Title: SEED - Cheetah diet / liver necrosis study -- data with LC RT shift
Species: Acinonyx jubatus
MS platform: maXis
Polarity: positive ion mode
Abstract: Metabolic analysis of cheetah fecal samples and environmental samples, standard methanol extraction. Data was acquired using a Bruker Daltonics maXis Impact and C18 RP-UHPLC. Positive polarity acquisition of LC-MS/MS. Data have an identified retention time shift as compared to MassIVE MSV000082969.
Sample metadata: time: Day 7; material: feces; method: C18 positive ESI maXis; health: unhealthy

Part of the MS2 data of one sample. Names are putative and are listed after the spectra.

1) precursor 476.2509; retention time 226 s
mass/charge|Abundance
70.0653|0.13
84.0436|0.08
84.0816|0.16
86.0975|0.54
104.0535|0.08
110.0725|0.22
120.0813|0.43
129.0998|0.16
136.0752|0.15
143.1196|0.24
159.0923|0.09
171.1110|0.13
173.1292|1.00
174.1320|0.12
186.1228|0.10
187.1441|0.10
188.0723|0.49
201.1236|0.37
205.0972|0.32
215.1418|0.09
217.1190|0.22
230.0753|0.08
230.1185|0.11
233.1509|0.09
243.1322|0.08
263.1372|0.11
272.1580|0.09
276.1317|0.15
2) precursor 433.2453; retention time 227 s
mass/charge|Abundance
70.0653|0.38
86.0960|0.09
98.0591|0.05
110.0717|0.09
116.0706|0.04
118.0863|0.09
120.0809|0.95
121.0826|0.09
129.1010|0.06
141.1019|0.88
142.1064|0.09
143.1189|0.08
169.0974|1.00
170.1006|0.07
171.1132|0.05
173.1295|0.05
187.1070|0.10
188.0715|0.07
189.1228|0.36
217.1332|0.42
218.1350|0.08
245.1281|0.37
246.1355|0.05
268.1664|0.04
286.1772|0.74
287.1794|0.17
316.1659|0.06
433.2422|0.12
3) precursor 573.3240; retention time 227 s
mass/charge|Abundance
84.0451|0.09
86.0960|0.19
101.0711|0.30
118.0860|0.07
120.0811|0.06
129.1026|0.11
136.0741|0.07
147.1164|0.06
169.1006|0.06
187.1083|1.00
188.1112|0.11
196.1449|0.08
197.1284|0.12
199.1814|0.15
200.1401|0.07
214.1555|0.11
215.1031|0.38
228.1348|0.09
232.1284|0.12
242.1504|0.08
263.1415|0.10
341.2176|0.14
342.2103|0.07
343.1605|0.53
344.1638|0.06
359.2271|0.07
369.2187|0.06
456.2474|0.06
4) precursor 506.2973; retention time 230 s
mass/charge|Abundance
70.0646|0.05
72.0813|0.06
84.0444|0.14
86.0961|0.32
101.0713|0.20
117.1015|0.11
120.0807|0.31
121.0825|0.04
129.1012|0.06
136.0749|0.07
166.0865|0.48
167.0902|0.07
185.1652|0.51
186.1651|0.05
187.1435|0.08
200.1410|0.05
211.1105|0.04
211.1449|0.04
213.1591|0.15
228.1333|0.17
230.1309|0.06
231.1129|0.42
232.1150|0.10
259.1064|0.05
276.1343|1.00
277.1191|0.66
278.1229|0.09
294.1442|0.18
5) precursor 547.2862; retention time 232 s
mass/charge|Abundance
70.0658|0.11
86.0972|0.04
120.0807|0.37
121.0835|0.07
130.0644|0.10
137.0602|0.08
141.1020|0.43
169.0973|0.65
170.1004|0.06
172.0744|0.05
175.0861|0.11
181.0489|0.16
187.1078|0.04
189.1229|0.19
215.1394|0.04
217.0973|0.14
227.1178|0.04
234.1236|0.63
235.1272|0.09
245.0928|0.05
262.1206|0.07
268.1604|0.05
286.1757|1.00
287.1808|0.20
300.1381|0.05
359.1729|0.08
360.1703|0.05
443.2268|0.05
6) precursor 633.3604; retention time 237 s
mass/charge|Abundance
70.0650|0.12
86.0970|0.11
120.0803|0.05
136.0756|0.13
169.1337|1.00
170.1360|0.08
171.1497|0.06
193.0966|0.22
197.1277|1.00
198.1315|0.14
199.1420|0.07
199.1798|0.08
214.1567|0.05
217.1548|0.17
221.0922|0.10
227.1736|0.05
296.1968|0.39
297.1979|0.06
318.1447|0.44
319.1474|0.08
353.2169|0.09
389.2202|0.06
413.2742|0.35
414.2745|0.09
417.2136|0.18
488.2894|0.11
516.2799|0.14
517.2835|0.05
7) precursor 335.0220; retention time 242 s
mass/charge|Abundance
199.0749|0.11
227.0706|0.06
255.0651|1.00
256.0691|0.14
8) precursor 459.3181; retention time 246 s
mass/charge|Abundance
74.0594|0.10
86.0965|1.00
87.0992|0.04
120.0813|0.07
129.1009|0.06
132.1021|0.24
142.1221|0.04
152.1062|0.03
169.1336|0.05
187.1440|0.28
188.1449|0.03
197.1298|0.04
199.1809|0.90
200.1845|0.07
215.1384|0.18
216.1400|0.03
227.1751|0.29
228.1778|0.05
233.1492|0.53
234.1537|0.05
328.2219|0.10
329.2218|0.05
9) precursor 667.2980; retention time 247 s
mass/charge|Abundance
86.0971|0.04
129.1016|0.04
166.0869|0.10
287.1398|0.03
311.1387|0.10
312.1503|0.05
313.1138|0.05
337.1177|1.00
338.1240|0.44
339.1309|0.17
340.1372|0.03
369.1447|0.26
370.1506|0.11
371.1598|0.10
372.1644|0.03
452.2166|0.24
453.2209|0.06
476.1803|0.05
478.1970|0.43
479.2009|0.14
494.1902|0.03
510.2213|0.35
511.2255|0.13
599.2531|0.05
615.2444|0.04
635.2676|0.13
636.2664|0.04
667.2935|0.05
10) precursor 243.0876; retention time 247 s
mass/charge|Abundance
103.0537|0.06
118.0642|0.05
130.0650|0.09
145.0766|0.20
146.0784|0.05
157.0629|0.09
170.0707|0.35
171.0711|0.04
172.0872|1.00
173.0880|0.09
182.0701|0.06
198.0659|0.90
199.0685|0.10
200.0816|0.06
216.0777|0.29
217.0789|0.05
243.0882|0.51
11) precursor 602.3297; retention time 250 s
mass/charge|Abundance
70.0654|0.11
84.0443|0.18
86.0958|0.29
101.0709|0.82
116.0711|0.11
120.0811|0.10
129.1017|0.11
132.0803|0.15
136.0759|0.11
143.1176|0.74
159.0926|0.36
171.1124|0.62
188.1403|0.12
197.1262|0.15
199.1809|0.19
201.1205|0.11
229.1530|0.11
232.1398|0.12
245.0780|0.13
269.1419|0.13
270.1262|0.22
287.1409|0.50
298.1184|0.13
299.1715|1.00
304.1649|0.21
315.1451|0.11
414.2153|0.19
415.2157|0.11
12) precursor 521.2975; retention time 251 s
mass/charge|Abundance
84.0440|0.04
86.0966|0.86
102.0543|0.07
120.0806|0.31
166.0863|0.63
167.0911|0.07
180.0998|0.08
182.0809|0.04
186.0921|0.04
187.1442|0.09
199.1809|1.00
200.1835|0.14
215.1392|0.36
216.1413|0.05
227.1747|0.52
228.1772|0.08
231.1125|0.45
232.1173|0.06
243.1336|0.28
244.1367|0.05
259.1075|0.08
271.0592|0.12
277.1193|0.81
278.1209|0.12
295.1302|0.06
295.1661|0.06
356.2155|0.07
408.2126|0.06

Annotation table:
1 (476.2509): Ion C23H34N5O6+, likely [M+H]+ of C23H33N5O6; structure open.
Annotated peaks: 230.1185 C14H16NO2+; 217.1190 C9H17N2O4+; 205.0972 C11H13N2O2+; 201.1236 C9H17N2O3+; 187.1441 C9H19N2O2+; 186.1228 C8H16N3O2+; 173.1292 C8H17N2O2+; 159.0923 C10H11N2+; 136.0752 C8H10NO+; 120.0813 C8H10N+; 84.0816 C5H10N+; 84.0436 C4H6NO+; 70.0653 C4H8N+
Ranked candidates for C23H33N5O6 [M+H]+: 0.08 CC(C)CC(NC(=O)C(N)CO)C(=O)NC(C)C(=O)NC(Cc1c[nH]c2ccccc12)C(=O)O (in silico); 0.03 CCC(C)C(NC(=O)C(N)CO)C(=O)NC(C)C(=O)NC(Cc1c[nH]c2ccccc12)C(=O)O (in silico); 0.89 other
2 (433.2453): Ion C22H33N4O5+, likely [M+H]+ of C22H32N4O5; structure open.
Annotated peaks: 433.2422 precursor; 316.1659 C17H22N3O3+; 286.1772 C13H24N3O4+; 268.1664 C13H22N3O3+; 245.1281 C14H17N2O2+; 217.1332 C13H17N2O+; 189.1228 C8H17N2O3+; 188.0715 C11H10NO2+; 187.1070 C8H15N2O3+; 173.1295 C8H17N2O2+; 171.1132 C8H15N2O2+; 169.0974 C8H13N2O2+; 141.1019 C7H13N2O+; 120.0809 C8H10N+; 118.0863 C5H12NO2+; 116.0706 C5H10NO2+; 110.0717 C5H8N3+; 86.0960 C5H12N+; 70.0653 C4H8N+
Ranked candidates for C22H32N4O5 [M+H]+: 0.21 CC(NC(=O)C1CCCN1C(=O)C(N)Cc1ccccc1)C(=O)NC(C(=O)O)C(C)C (in silico); 0.79 other
3 (573.3240): Ion C25H45N6O9+, likely [M+H]+ of C25H44N6O9; structure open.
Annotated peaks: 369.2187 C22H29N2O3+; 343.1605 C14H23N4O6+; 242.1504 C11H20N3O3+; 232.1284 C9H18N3O4+; 228.1348 C10H18N3O3+; 214.1555 C10H20N3O2+; 200.1401 C9H18N3O2+; 199.1814 C11H23N2O+; 197.1284 C10H17N2O2+; 196.1449 C10H18N3O+; 187.1083 C8H15N2O3+; 169.1006 C13H13+; 147.1164 C11H15+; 129.1026 C6H13N2O+; 120.0811 C8H10N+; 118.0860 C5H12NO2+; 101.0711 C4H9N2O+; 86.0960 C5H12N+; 84.0451 C4H6NO+
Ranked candidates for C25H44N6O9 [M+H]+: 0.07 CC(C)CC(NC(=O)C(CCC(N)=O)NC(=O)C(NC(=O)C(N)CC(=O)O)C(C)C)C(=O)NC(C(=O)O)C(C)C (in silico); 0.04 CCC(C)C(NC(=O)C(CCC(N)=O)NC(=O)C(NC(=O)C(N)CC(=O)O)C(C)C)C(=O)NC(C(=O)O)C(C)C (in silico); 0.89 other
4 (506.2973): Ion C25H40N5O6+, likely [M+H]+ of C25H39N5O6; structure open.
Annotated peaks: 294.1442 C14H20N3O4+; 277.1191 C14H17N2O4+; 276.1343 C14H18N3O3+; 231.1129 C13H15N2O2+; 213.1591 C11H21N2O2+; 211.1449 C11H19N2O2+; 187.1435 C9H19N2O2+; 185.1652 C10H21N2O+; 166.0865 C9H12NO2+; 136.0749 C8H10NO+; 120.0807 C8H10N+; 117.1015 C5H13N2O+; 101.0713 C4H9N2O+; 86.0961 C5H12N+; 84.0444 C4H6NO+; 72.0813 C4H10N+; 70.0646 C4H8N+
Ranked candidates for C25H39N5O6 [M+H]+: 0.20 CCC(C)C(N)C(=O)NC(C(=O)NC(CCC(N)=O)C(=O)NC(Cc1ccccc1)C(=O)O)C(C)C (in silico); 0.80 other
5 (547.2862): Ion C26H39N6O7+, likely [M+H]+ of C26H38N6O7; structure open.
Annotated peaks: 443.2268 C18H31N6O7+; 300.1381 C21H18NO+; 286.1757 C13H24N3O4+; 245.0928 C13H13N2O3+; 234.1236 C12H16N3O2+; 217.0973 C12H13N2O2+; 189.1229 C8H17N2O3+; 181.0489 C9H9O4+; 175.0861 C10H11N2O+; 169.0973 C8H13N2O2+; 141.1020 C7H13N2O+; 137.0602 C8H9O2+; 130.0644 C9H8N+; 120.0807 C8H10N+; 70.0658 C4H8N+
Ranked candidates for C26H38N6O7 [M+H]+: 0.23 CC(NC(=O)C1CCCN1C(=O)C(Cc1ccccc1)NC(=O)C(N)CC(N)=O)C(=O)NC(C(=O)O)C(C)C (in silico); 0.77 other
6 (633.3604): Ion C31H49N6O8+, likely [M+H]+ of C31H48N6O8; structure open.
Annotated peaks: 516.2799 C26H38N5O6+; 417.2136 C21H29N4O5+; 414.2745 C24H36N3O3+; 413.2742 C20H37N4O5+; 353.2169 C16H33O8+; 318.1447 C16H20N3O4+; 296.1968 C15H26N3O3+; 221.0922 C11H13N2O3+; 217.1548 C10H21N2O3+; 199.1798 C11H23N2O+; 197.1277 C10H17N2O2+; 193.0966 C10H13N2O2+; 171.1497 C9H19N2O+; 169.1337 C9H17N2O+; 136.0756 C8H10NO+; 120.0803 C8H10N+; 86.0970 C5H12N+; 70.0650 C4H8N+
Ranked candidates for C31H48N6O8 [M+H]+: 0.22 CC(C)C(NC(=O)C(NC(=O)C(NC(=O)C1CCCN1C(=O)C(Cc1ccc(O)cc1)NC(=O)CN)C(C)C)C(C)C)C(=O)O (in silico); 0.78 other
7 (335.0220): Composition C15H11O7S+; not identified further.
Annotated peaks: 255.0651 C15H11O4+ (loss of SO3); 227.0706 C14H11O3+; 199.0749 C13H11O2+
8 (459.3181): Ion C22H43N4O6+, likely [M+H]+ of C22H42N4O6; structure open. Class: Polypeptides.
Annotated peaks: 329.2218 C20H29N2O2+; 328.2219 C16H30N3O4+; 233.1492 C10H21N2O4+; 227.1751 C12H23N2O2+; 215.1384 C10H19N2O3+; 199.1809 C11H23N2O+; 187.1440 C9H19N2O2+; 169.1336 C9H17N2O+; 132.1021 C6H14NO2+; 120.0813 C8H10N+; 86.0965 C5H12N+; 74.0594 C3H8NO+
9 (667.2980): Ion C34H43N4O10+, likely [M+H]+ of C34H42N4O10; structure open. Class: Tetrapyrroles and derivatives.
Annotated peaks: 667.2935 precursor; 615.2444 C33H35N4O8+ (loss of CH8O2); 510.2213 C24H34N2O10+•; 478.1970 C26H28N3O6+; 476.1803 C26H26N3O6+; 452.2166 C25H30N3O5+; 371.1598 C20H23N2O5+; 369.1447 C20H21N2O5+; 339.1309 C14H19N4O6+; 337.1177 C19H17N2O4+; 312.1503 C21H18N3+; 311.1387 C18H19N2O3+; 166.0869 C9H12NO2+
Ranked candidates for C34H42N4O10 [M+H]+: 0.16 COC(=O)C1C(=O)c2c([nH]c(CC3NC(=O)C(C)=C3CCO)c2C)C1c1[nH]c(CC2NC(=O)C(C(O)CO)=C2C)c(C)c1CCC(=O)O (in silico); 0.84 other
10 (243.0876): Level 2: lumichrome | C12H10N4O2 | [M+H]+ | Cc1cc2nc3[nH]c(=O)[nH]c(=O)c3nc2cc1C.
Annotated peaks: 243.0882 precursor; 216.0777 C11H10N3O2+ (loss of HCN); 200.0816 C11H10N3O+ (loss of HNCO); 198.0659 C11H8N3O+ (loss of CH3NO); 172.0872 C10H10N3+ (loss of C2HNO2); 170.0707 C10H8N3+ (loss of C2H3NO2); 145.0766 C9H9N2+ (loss of C3H2N2O2); 130.0650 C9H8N+; 118.0642 C8H8N+; 103.0537 C8H7+
11 (602.3297): Ion C29H44N7O7+, likely [M+H]+ of C29H43N7O7; structure open.
Annotated peaks: 304.1649 C16H22N3O3+; 299.1715 C13H23N4O4+; 298.1184 C16H16N3O3+; 287.1409 C19H17N3+•; 270.1262 C17H18O3+•; 269.1419 C17H19NO2+•; 245.0780 C10H9N6O2+; 232.1398 C8H18N5O3+; 199.1809 C11H23N2O+; 197.1262 C8H15N5O+•; 188.1403 C8H18N3O2+; 171.1124 C8H15N2O2+; 159.0926 C10H11N2+; 143.1176 C7H15N2O+; 136.0759 C8H10NO+; 132.0803 C9H10N+; 129.1017 C6H13N2O+; 120.0811 C8H10N+; 116.0711 C5H10NO2+; 101.0709 C4H9N2O+; 86.0958 C5H12N+; 84.0443 C4H6NO+; 70.0654 C4H8N+
Ranked candidates for C29H43N7O7 [M+H]+: 0.07 CC(C)CC(NC(=O)CN)C(=O)NC(CCC(N)=O)C(=O)NC(Cc1c[nH]c2ccccc12)C(=O)NC(C(=O)O)C(C)C (in silico); 0.05 CCC(C)C(NC(=O)CN)C(=O)NC(CCC(N)=O)C(=O)NC(Cc1c[nH]c2ccccc12)C(=O)NC(C(=O)O)C(C)C (in silico); 0.88 other
12 (521.2975): Ion C26H41N4O7+, likely [M+H]+ of C26H40N4O7; structure open.
Annotated peaks: 408.2126 C20H30N3O6+; 295.1661 C15H23N2O4+; 277.1193 C14H17N2O4+; 271.0592 C15H11O5+; 259.1075 C14H15N2O3+; 243.1336 C11H19N2O4+; 231.1125 C13H15N2O2+; 227.1747 C12H23N2O2+; 215.1392 C10H19N2O3+; 199.1809 C11H23N2O+; 187.1442 C9H19N2O2+; 186.0921 C12H12NO+; 182.0809 C9H12NO3+; 166.0863 C9H12NO2+; 120.0806 C8H10N+; 102.0543 C4H8NO2+; 86.0966 C5H12N+; 84.0440 C4H6NO+
Ranked candidates for C26H40N4O7 [M+H]+: 0.11 CCC(C)C(N)C(=O)NC(C(=O)NC(CCC(=O)O)C(=O)NC(Cc1ccccc1)C(=O)O)C(C)CC (in silico); 0.04 CCC(C)C(N)C(=O)NC(CC(C)C)C(=O)NC(CCC(=O)O)C(=O)NC(Cc1ccccc1)C(=O)O (in silico); 0.04 CCC(C)C(NC(=O)C(N)CC(C)C)C(=O)NC(CCC(=O)O)C(=O)NC(Cc1ccccc1)C(=O)O (in silico); 0.81 other
